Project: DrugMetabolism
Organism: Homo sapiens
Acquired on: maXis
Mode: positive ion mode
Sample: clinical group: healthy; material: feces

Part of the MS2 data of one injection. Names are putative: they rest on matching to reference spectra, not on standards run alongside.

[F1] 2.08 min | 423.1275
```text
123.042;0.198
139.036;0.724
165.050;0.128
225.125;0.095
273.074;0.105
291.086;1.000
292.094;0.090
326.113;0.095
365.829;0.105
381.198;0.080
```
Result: Ion C20H23O10+, likely [M+H]+ of C20H22O10; structure open. Class: Flavonoids.
Peaks:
  291.086 C15H15O6+
  273.074 C15H13O5+
  225.125 C16H17O+
  123.042 C7H7O2+
Ranked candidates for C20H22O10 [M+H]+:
  0.22 Oc1ccc(C2Oc3cc(OC4OCC(O)C(O)C4O)cc(O)c3CC2O)cc1O
  0.09 OCC1OC(Oc2cc(O)c3c(c2)OC(c2ccc(O)c(O)c2)C(O)C3)C(O)C1O
  0.04 OCC1OC(OC2Cc3c(O)cc(O)cc3OC2c2ccc(O)c(O)c2)C(O)C1O
  0.04 Oc1cc(OC2OCC(O)C(O)C2O)c2c(c1)OC(c1ccc(O)c(O)c1)C(O)C2
  0.61 something else

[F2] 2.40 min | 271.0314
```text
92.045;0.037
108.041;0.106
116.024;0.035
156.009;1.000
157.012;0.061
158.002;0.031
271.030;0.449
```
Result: Level 2: sulfamethizole | C9H10N4O2S2 | [M+H]+ | Cc1nnc(NS(=O)(=O)c2ccc(N)cc2)s1. Class: Benzenoids > Benzene and substituted derivatives.
Peaks:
  271.030 precursor
  158.002 C4H4N3O2S+

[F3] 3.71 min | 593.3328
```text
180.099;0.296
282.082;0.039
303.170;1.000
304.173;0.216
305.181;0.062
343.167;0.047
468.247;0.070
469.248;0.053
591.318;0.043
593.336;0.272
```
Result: Ion C33H45N4O6+, likely [M+H]+ of C33H44N4O6; structure open. Class: Tetrapyrroles and derivatives.
Peaks:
  593.336 precursor
  469.248 C30H33N2O3+
  305.181 C12H25N4O5+
Ranked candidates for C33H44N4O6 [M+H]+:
  0.47 Urobilinogen, CCC1=C(C)C(Cc2[nH]c(Cc3[nH]c(CC4NC(=O)C(C)=C4CC)c(C)c3CCC(=O)O)c(CCC(=O)O)c2C)NC1=O
  0.14 CCC1=C(C)C(Cc2[nH]c(Cc3[nH]c(CC4NC(=O)C(CC)=C4C)c(C)c3CCC(=O)O)c(CCC(=O)O)c2C)NC1=O
  0.39 something else

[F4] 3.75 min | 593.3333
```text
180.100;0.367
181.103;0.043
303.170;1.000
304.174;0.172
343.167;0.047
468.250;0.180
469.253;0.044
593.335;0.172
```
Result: Ion C33H45N4O6+, likely [M+H]+ of C33H44N4O6; structure open. Class: Tetrapyrroles and derivatives.
Peaks:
  593.335 precursor
  180.100 C10H14NO2+
Ranked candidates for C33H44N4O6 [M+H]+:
  0.47 Urobilinogen, CCC1=C(C)C(Cc2[nH]c(Cc3[nH]c(CC4NC(=O)C(C)=C4CC)c(C)c3CCC(=O)O)c(CCC(=O)O)c2C)NC1=O
  0.14 CCC1=C(C)C(Cc2[nH]c(Cc3[nH]c(CC4NC(=O)C(CC)=C4C)c(C)c3CCC(=O)O)c(CCC(=O)O)c2C)NC1=O
  0.39 something else

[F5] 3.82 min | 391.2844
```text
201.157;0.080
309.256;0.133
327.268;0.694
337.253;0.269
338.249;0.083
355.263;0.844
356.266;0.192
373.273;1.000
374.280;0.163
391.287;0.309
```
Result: Tentative: 12-Ketolithocholic acid (C24H38O4, [M+H]+), CC(CCC(=O)O)C1CCC2C3CCC4CC(O)CCC4(C)C3CC(=O)C12C, or a close isomer. The spectrum does not separate it from 3a,7k-chenodeoxy-cholic-acid (CC(CCC(=O)O)C1CCC2C3C(=O)CC4CC(O)CCC4(C)C3CCC12C). Belongs to Steroids and steroid derivatives.
Peaks:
  391.287 precursor
  373.273 C24H37O3+
  355.263 C24H35O2+
  337.253 C24H33O+
  327.268 C23H35O+
  309.256 C23H33+

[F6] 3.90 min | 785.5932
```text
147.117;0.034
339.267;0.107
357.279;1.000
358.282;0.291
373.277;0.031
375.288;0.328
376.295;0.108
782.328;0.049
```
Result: Ion formula C48H81O8+; adduct and structure open. Class: Steroids and steroid derivatives.
Peaks:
  375.288 C24H39O3+
  357.279 C24H37O2+
  339.267 C24H35O+

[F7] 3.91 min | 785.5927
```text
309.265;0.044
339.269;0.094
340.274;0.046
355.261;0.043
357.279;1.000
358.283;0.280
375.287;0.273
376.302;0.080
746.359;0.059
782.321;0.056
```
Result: Ion formula C48H81O8+; adduct and structure open. Class: Steroids and steroid derivatives.
Peaks:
  375.287 C24H39O3+
  357.279 C24H37O2+
  355.261 C24H35O2+
  339.269 C24H35O+
Ranked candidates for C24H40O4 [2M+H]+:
  0.30 Deoxycholic acid, CC(CCC(=O)O)C1CCC2C3CCC4CC(O)CCC4(C)C3CC(O)C12C
  0.70 something else

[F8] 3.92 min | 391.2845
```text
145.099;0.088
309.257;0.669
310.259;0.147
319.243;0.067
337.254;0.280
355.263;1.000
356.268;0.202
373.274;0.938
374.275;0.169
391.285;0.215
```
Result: [M+H]+ of 12-Ketolithocholic acid (C24H38O4); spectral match. CC(CCC(=O)O)C1CCC2C3CCC4CC(O)CCC4(C)C3CC(=O)C12C. Belongs to Lipids and lipid-like molecules > Steroids and steroid derivatives.
Peaks:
  391.285 precursor
  373.274 C24H37O3+
  355.263 C24H35O2+
  337.254 C24H33O+
  319.243 C24H31+
  309.257 C23H33+
  145.099 C11H13+

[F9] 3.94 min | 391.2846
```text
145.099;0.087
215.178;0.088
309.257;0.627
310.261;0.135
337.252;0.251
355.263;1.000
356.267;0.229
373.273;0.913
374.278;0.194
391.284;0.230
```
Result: [M+H]+, C24H38O4, CC(CCC(=O)O)C1CCC2C3CCC4CC(O)CCC4(C)C3CC(=O)C12C, 12-Ketolithocholic acid [level 2]. (Lipids and lipid-like molecules / Steroids and steroid derivatives).
Peaks:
  391.284 precursor
  373.273 C24H37O3+
  355.263 C24H35O2+
  337.252 C24H33O+
  309.257 C23H33+
  215.178 C16H23+
  145.099 C11H13+

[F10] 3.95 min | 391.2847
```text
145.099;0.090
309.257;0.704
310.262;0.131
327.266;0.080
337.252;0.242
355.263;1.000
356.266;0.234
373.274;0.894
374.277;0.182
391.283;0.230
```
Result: C24H38O4, seen as [M+H]+. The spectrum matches 12-Ketolithocholic acid, CC(CCC(=O)O)C1CCC2C3CCC4CC(O)CCC4(C)C3CC(=O)C12C (MSI level 2). Regioisomers cannot be ruled out by MS2. Class: Lipids and lipid-like molecules > Steroids and steroid derivatives.
Peaks:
  391.283 precursor
  373.274 C24H37O3+
  355.263 C24H35O2+
  337.252 C24H33O+
  327.266 C23H35O+
  309.257 C23H33+

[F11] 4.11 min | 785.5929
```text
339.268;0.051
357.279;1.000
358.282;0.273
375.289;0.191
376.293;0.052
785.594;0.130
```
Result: Ion formula C48H81O8+; adduct and structure open. Class: Steroids and steroid derivatives.
Peaks:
  785.594 precursor
  375.289 C24H39O3+
  357.279 C24H37O2+
  339.268 C24H35O+

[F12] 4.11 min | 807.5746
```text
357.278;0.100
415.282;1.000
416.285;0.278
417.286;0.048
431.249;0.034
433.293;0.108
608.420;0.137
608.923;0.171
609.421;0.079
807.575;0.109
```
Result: Ion formula C48H80NaO8+; adduct and structure open. Class: Steroids and steroid derivatives.

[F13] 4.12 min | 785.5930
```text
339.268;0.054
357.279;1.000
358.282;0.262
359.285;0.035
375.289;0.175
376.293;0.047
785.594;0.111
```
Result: Ion formula C48H81O8+; adduct and structure open. Class: Steroids and steroid derivatives.
Peaks:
  785.594 precursor
  375.289 C24H39O3+
  357.279 C24H37O2+
  339.268 C24H35O+

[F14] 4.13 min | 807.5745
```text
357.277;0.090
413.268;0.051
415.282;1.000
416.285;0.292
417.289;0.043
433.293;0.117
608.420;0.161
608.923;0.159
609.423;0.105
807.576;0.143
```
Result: Ion formula C48H80NaO8+; adduct and structure open. Class: Steroids and steroid derivatives.

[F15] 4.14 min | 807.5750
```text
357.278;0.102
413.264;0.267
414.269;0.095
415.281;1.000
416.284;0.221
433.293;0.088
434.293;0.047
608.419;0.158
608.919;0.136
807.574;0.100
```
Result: Ion formula C48H80NaO8+; adduct and structure open. Class: Steroids and steroid derivatives.

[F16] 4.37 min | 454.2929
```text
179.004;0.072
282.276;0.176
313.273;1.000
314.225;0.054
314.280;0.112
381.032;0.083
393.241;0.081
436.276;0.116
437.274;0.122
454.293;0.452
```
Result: LPE 16:0, C21H44NO7P, [M+H]+; lysophosphatidylethanolamine by its class-specific fragments.
Peaks:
  454.293 precursor
  436.276 C21H43NO6P+
  393.241 C19H38O6P+
  313.273 C19H37O3+
  282.276 C18H36NO+

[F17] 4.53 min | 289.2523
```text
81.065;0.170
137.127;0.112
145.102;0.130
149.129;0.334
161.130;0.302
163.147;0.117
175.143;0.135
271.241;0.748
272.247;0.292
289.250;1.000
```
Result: Ion formula C20H33O+; adduct and structure open.
Peaks:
  289.250 precursor
  271.241 C20H31+
  163.147 C12H19+
  161.130 C12H17+
  145.102 C11H13+
Ranked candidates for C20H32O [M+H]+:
  0.23 C=C1CCC2C3CCC4CC(O)CCC4(C)C3CCC12C
  0.03 C=C1CC2C3CCC4CC(O)CCC4(C)C3CCC2(C)C1
  0.03 C=C1CCC2CC3C(CCC4CC(O)CCC43C)CC12C
  0.71 something else

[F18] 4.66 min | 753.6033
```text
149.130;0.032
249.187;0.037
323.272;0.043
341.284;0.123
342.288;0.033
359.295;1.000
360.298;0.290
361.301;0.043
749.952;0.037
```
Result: Ion formula C48H81O6+; adduct and structure open. Class: Steroids and steroid derivatives.
Peaks:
  359.295 C24H39O2+
  341.284 C24H37O+
  323.272 C24H35+

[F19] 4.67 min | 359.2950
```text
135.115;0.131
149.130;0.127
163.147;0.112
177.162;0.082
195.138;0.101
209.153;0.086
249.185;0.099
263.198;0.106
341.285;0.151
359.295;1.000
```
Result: Ion formula C24H39O2+; adduct and structure open. Class: Steroids and steroid derivatives.
Peaks:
  359.295 precursor
  341.285 C24H37O+
  263.198 C17H27O2+
  249.185 C16H25O2+
  209.153 C13H21O2+
  195.138 C12H19O2+
  177.162 C13H21+
  163.147 C12H19+
  149.130 C11H17+
  135.115 C10H15+

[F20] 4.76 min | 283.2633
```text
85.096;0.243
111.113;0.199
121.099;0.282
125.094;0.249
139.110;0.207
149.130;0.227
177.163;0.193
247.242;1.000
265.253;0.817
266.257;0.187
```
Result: Ion formula C18H35O2+; adduct and structure open. Class: Fatty Acyls.
Peaks:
  265.253 C18H33O+
  247.242 C18H31+
  139.110 C9H15O+
  125.094 C8H13O+
  121.099 C9H13+

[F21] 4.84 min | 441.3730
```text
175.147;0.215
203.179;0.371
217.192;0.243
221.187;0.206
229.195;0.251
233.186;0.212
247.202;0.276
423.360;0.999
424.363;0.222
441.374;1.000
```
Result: Ion formula C30H49O2+; adduct and structure open.
Peaks:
  441.374 precursor
  423.360 C30H47O+
  233.186 C16H25O+
  229.195 C17H25+
  221.187 C15H25O+
  203.179 C15H23+
  175.147 C13H19+

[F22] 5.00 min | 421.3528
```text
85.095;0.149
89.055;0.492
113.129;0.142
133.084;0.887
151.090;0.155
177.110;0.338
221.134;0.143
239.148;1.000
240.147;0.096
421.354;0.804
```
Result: Ion C23H49O6+, likely [M+H]+ of C23H48O6; structure open. Class: Organooxygen compounds.
Peaks:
  421.354 precursor
  239.148 C10H23O6+
Ranked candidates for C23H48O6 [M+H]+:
  0.46 2-[2-[2-[2-(2-tridecoxyethoxy)ethoxy]ethoxy]ethoxy]ethanol, CCCCCCCCCCCCCOCCOCCOCCOCCOCCO
  0.04 CC(C)CC(C)CC(C)CC(C)COCCOCCOCCOCCOCCO
  0.03 CC(C)CC(C)CCCC(C)CCOCCOCCOCCOCCOCCO
  0.47 something else

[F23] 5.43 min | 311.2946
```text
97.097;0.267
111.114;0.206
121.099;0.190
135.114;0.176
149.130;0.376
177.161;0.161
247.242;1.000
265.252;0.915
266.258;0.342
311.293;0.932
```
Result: Ion C20H39O2+, likely [M+H]+ of C20H38O2; structure open. Class: Fatty Acyls.
Peaks:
  311.293 precursor
  265.252 C18H33O+
  247.242 C18H31+
  121.099 C9H13+

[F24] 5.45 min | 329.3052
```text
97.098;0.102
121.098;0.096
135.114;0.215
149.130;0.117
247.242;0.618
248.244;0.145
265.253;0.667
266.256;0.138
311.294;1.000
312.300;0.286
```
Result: Ion formula C20H41O3+; adduct and structure open. This ion alone may not settle the call.
Peaks:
  311.294 C20H39O2+
  265.253 C18H33O+
  247.242 C18H31+

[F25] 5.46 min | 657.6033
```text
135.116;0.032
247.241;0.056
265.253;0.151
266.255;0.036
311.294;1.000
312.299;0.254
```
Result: Ion formula C40H81O6+; adduct and structure open. Class: Fatty Acyls.
Peaks:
  311.294 C20H39O2+
  265.253 C18H33O+
  247.241 C18H31+

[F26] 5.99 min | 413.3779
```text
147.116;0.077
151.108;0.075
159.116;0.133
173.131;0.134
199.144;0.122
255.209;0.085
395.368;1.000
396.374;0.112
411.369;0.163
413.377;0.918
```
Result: Ion formula C29H49O+; adduct and structure open.
Peaks:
  413.377 precursor
  395.368 C29H47+
  255.209 C19H27+
  173.131 C13H17+
  159.116 C12H15+
  147.116 C11H15+
Ranked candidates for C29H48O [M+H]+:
  0.06 CC(C)CCCC(C)C1CCC2C3=CC=C4CCC(O)CCC4(C)C(CCC21C)C3
  0.04 4,4-dimethyl-8,14-cholestadien-3beta-ol, CC(C)CCCC(C)C1CC=C2C3=C(CCC21C)C1(C)CCC(O)C(C)(C)C1CC3
  0.90 something else

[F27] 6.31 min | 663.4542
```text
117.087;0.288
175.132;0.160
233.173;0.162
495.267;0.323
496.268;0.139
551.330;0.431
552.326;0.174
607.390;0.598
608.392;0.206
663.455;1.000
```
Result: C42H63O4P, [M+H]+: Tris(2,4-di-tert-butylphenyl)phosphate or an isomer (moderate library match). CC(C)(C)c1ccc(OP(=O)(Oc2ccc(C(C)(C)C)cc2C(C)(C)C)Oc2ccc(C(C)(C)C)cc2C(C)(C)C)c(C(C)(C)C)c1. Class: Organic acids and derivatives > Organic phosphoric acids and derivatives.
Peaks:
  663.455 precursor
  607.390 C38H56O4P+
  551.330 C34H48O4P+
  495.267 C30H40O4P+

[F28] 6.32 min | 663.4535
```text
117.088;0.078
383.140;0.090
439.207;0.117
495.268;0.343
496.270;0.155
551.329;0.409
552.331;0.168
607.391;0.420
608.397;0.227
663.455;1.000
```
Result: Neutral formula C42H63O4P ([M+H]+); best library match Tris(2,4-di-tert-butylphenyl)phosphate, SMILES CC(C)(C)c1ccc(OP(=O)(Oc2ccc(C(C)(C)C)cc2C(C)(C)C)Oc2ccc(C(C)(C)C)cc2C(C)(C)C)c(C(C)(C)C)c1. Belongs to Organic acids and derivatives / Organic phosphoric acids and derivatives.
Peaks:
  663.455 precursor
  607.391 C38H56O4P+
  551.329 C34H48O4P+
  495.268 C30H40O4P+
  383.140 C22H24O4P+

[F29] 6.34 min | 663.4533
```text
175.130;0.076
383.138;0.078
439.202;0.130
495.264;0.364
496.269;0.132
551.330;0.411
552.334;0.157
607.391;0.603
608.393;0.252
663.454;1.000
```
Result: [M+H]+ of Tris(2,4-di-tert-butylphenyl)phosphate (C42H63O4P); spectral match. CC(C)(C)c1ccc(OP(=O)(Oc2ccc(C(C)(C)C)cc2C(C)(C)C)Oc2ccc(C(C)(C)C)cc2C(C)(C)C)c(C(C)(C)C)c1. Class: Organic phosphoric acids and derivatives.
Peaks:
  663.454 precursor
  607.391 C38H56O4P+
  551.330 C34H48O4P+
  495.264 C30H40O4P+
  439.202 C26H32O4P+
  383.138 C22H24O4P+
